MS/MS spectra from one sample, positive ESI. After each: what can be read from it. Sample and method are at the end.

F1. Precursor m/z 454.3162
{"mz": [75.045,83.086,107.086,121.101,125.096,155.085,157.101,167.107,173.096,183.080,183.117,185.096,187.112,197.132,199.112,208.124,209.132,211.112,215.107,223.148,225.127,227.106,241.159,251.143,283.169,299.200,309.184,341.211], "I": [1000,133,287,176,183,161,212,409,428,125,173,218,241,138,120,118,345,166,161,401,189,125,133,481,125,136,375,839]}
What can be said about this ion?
Ion C25H44NO6+, likely [M+NH4]+ of C25H40O6; structure open. Elutes at 565 s.

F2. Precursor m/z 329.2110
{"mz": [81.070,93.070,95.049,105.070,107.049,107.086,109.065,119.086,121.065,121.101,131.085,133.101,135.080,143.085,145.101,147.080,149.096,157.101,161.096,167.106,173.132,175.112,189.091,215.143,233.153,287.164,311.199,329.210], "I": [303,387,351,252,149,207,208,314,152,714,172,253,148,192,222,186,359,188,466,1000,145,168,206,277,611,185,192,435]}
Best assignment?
Ion formula C21H29O3+; adduct and structure open. Elutes at 566 s.

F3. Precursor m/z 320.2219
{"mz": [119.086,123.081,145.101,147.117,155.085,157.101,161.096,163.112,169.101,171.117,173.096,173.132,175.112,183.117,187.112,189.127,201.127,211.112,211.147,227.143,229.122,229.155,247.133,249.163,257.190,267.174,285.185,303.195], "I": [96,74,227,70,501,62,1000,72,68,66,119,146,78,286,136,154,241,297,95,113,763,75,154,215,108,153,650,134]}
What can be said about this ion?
Ion C19H30NO3+, likely [M+NH4]+ of C19H26O3; structure open. Elutes at 569 s.

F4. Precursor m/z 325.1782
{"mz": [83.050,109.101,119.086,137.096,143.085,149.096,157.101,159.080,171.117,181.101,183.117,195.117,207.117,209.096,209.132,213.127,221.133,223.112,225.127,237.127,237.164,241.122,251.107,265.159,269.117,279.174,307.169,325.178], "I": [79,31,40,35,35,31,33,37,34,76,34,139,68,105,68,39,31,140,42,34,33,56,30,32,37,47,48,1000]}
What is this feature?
Ion formula C19H26NaO3+; adduct and structure open. Another ion of the same compound would help confirm this. Elutes at 569 s.

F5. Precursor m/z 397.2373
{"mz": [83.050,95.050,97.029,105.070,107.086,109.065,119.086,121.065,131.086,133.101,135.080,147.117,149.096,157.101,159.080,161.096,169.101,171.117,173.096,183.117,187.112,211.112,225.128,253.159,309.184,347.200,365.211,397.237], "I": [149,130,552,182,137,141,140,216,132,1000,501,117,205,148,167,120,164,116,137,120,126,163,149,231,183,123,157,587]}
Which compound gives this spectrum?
Ion formula C25H33O4+; adduct and structure open. Elutes at 570 s.

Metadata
Study organism: Bacillariophyta
Mass spectrometer: Q Exactive
Preparation in this study: Culture extracts concentrated by PPL solid-phase extraction; analysed on a Q Exactive LC-MS.
Extract: PPL solid-phase extraction
Dataset: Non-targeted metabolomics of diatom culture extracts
Tags: Diatom, Exometabolome, Environmental Metabolomics
